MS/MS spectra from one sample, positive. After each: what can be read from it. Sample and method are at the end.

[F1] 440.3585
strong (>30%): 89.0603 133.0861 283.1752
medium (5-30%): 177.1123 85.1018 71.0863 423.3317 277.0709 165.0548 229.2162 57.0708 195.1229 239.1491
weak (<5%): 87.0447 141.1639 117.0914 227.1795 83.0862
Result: Ion C22H50NO7+, likely [M+NH4]+ of C22H46O7; structure open. Likely class: Organooxygen compounds. (p = 0.97). Observed at 47.5 min.
Structure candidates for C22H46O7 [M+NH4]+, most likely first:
CCCCCCCCCCOCCOCCOCCOCCOCCOCCO 0.45
CC(C)CCCCCCCOCCOCCOCCOCCOCCOCCO 0.06
something else 0.49
Annotated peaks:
57.0708 = C4H9+
71.0863 = C5H11+
85.1018 = C6H13+
87.0447 = C4H7O2+
89.0603 = C4H9O2+
117.0914 = C6H13O2+
133.0861 = C6H13O3+
141.1639 = C10H21+
177.1123 = C8H17O4+
195.1229 = C8H19O5+
229.2162 = C14H29O2+
239.1491 = C10H23O6+
283.1752 = C12H27O7+
423.3317 = C22H47O7+ (NH3 lost)

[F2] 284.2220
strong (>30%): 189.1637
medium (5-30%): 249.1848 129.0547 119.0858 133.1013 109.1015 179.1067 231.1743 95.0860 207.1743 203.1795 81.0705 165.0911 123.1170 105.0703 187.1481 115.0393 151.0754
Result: Ion C16H30NO3+, likely [M+NH4]+ of C16H26O3; structure open. (p = 0.98). Observed at 47.8 min.
Structure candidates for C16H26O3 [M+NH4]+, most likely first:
CC1(C)CCCC2(C)C1CC(O)C1(C)OC(=O)CC21 0.19
CC1(C)CCCC2(C)C1CCC1(C)OC(=O)CC12O 0.08
CC12CCC3C(C)(C)C(O)CCC3(C)C1CC(=O)O2 0.07
CC1(C)CCC(O)C2(C)C1CCC1(C)OC(=O)CC12 0.03
something else 0.63
Annotated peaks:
81.0705 = C6H9+
95.0860 = C7H11+
105.0703 = C8H9+
109.1015 = C8H13+
115.0393 = C5H7O3+
119.0858 = C9H11+
123.1170 = C9H15+
129.0547 = C6H9O3+
133.1013 = C10H13+
151.0754 = C9H11O2+
187.1481 = C14H19+ (C2H11NO3 lost)
189.1637 = C14H21+ (C2H9NO3 lost)
203.1795 = C15H23+ (CH7NO3 lost)
207.1743 = C14H23O+ (C2H7NO2 lost)
231.1743 = C16H23O+ (2 H2O + NH3 lost)
249.1848 = C16H25O2+ (H2O + NH3 lost)

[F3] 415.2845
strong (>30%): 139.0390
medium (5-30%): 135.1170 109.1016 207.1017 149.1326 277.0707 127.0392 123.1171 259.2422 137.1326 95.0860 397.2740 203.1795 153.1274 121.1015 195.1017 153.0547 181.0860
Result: Composition C26H39O4+; not identified further. (p = 1.00). Observed at 47.5 min.
Annotated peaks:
95.0860 = C7H11+
109.1016 = C8H13+
121.1015 = C9H13+
123.1171 = C9H15+
127.0392 = C6H7O3+
135.1170 = C10H15+
137.1326 = C10H17+
139.0390 = C7H7O3+
149.1326 = C11H17+
153.0547 = C8H9O3+
153.1274 = C10H17O+
181.0860 = C10H13O3+
195.1017 = C11H15O3+
203.1795 = C15H23+
207.1017 = C12H15O3+
259.2422 = C19H31+
397.2740 = C26H37O3+ (H2O lost)

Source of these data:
Species: Aspergillus nidulans
Instrument: Q Exactive
Preparation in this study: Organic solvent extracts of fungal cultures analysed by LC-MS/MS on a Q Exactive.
This injection: extract: organic solvent extract; genotype: rpdA knockdown; strain: FGSC A4
Title: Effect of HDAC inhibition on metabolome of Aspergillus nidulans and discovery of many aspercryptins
